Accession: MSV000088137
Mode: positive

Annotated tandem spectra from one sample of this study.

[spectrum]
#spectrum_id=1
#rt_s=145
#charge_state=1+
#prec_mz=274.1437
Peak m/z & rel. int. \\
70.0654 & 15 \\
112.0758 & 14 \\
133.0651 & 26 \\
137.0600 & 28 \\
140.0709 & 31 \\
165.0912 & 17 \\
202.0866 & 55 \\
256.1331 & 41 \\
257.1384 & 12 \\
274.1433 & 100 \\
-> Ion formula C16H20NO3+; adduct and structure open.
Structure candidates, most likely first: Edulinine, COc1c(CC(O)C(C)(C)O)c(=O)n(C)c2ccccc12 as [M+H-H2O]+ 0.07 | Orijanone, COc1c(CC(=O)C(C)C)c(=O)n(C)c2ccccc12 as [M+H]+ 0.05 | COc1c2c(nc3c(C)cccc13)OC(C(C)(C)O)C2 as [M+H]+ (in silico) 0.03 | none of these 0.85
Annotated peaks: 274.1433 = C16H20NO3+ (precursor) | 256.1331 = C16H18NO2+ loss of H2O | 202.0866 = C12H12NO2+ loss of C4H8O | 165.0912 = C10H13O2+ | 140.0709 = C7H10NO2+ | 137.0600 = C8H9O2+ | 133.0651 = C9H9O+ | 112.0758 = C6H10NO+ | 70.0654 = C4H8N+

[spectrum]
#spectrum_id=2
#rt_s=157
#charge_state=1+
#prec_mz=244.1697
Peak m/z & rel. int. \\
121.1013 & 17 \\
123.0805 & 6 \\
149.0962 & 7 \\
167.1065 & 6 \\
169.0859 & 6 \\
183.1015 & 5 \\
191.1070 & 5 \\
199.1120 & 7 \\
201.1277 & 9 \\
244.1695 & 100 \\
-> Ion formula C16H22NO+; adduct and structure open.
Structure candidates for C16H21NO [M+H]+, most likely first: 3-Hydroxymorphinan, Oc1ccc2c(c1)C13CCCCC1C(C2)NCC3 0.22 | C=C(C)C1CC(C)C(C)C2=CC(=O)CCC21C#N 0.09 | Oc1cccc2c1CC1NCCC23CCCCC13 0.05 | none of these 0.64
Annotated peaks: 244.1695 = C16H22NO+ (precursor) | 201.1277 = C14H17O+ loss of C2H5N | 199.1120 = C14H15O+ loss of C2H7N | 149.0962 = C10H13O+ loss of C6H9N | 123.0805 = C8H11O+ | 121.1013 = C9H13+

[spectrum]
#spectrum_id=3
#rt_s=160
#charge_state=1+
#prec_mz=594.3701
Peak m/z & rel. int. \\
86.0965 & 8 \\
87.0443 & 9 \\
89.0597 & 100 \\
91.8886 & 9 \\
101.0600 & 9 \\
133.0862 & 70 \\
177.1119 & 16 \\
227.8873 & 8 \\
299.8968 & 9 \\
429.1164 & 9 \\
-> Likely formula C25H52O14 ([M+NH4]+, ion C25H56NO14+). Likely class: Glycerolipids.
Structure candidates for C25H52O14 [M+NH4]+, most likely first: OCCOCCOCCOCCOCCOCCOCC(O)COCCOCCOCCOCCOCCO (in silico) 0.07 | OCCOCCOCCOCCOCCOCCOCCOCCOCCOCCOCCOCC(O)CO (in silico) 0.05 | COC(O)COCCOCCOCCOCCOCCOCCOCCOCCOCCOCCOCCO 0.04 | OCCOCCOCCOCCOCCOCCOCCOCC(O)COCCOCCOCCOCCO (in silico) 0.03 | none of these 0.81
Annotated peaks: 177.1119 = C8H17O4+ | 133.0862 = C6H13O3+ | 101.0600 = C5H9O2+ | 89.0597 = C4H9O2+ | 87.0443 = C4H7O2+

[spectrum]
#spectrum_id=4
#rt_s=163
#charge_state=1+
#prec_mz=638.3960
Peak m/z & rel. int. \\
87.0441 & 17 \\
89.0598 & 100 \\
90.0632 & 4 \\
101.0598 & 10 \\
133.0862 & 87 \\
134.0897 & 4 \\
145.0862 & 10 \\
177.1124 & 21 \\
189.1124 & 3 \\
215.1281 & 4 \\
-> Likely formula C27H56O15 ([M+NH4]+, ion C27H60NO15+). Likely class: Glycerolipids.
Structure candidates for C27H56O15 [M+NH4]+, most likely first: OCCOCCOCCOCCOCCOCCOCCOCCOCCOCCOCCOCOCCOCCO 0.11 | OCCOCCOCCOCCOCCOCCOCC(O)COCCOCCOCCOCCOCCOCCO (in silico) 0.10 | none of these 0.79
Annotated peaks: 177.1124 = C8H17O4+ | 145.0862 = C7H13O3+ | 133.0862 = C6H13O3+ | 101.0598 = C5H9O2+ | 89.0598 = C4H9O2+ | 87.0441 = C4H7O2+

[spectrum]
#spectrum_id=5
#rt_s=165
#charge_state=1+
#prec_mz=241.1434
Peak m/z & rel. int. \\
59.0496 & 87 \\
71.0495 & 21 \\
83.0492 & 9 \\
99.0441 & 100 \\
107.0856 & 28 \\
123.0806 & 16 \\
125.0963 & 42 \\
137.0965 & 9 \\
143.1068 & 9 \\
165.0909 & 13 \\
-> Likely formula C13H20O4 ([M+H]+, ion C13H21O4+).
Structure candidates for C13H20O4 [M+H]+, most likely first: 6,6-dimethylundecane-2,5,7,10-tetrone, CC(=O)CCC(=O)C(C)(C)C(=O)CCC(C)=O (in silico) 0.13 | tridecane-2,5,9,12-tetrone, CC(=O)CCC(=O)CCCC(=O)CCC(C)=O 0.08 | CC12CCC3(OO1)C(C)(C)CCC(=O)C3(C)O2 0.03 | none of these 0.76
Annotated peaks: 165.0909 = C10H13O2+ loss of C3H8O2 | 143.1068 = C8H15O2+ loss of C5H6O2 | 137.0965 = C9H13O+ | 125.0963 = C8H13O+ | 123.0806 = C8H11O+ | 107.0856 = C8H11+ | 99.0441 = C5H7O2+ | 83.0492 = C5H7O+ | 71.0495 = C4H7O+ | 59.0496 = C3H7O+
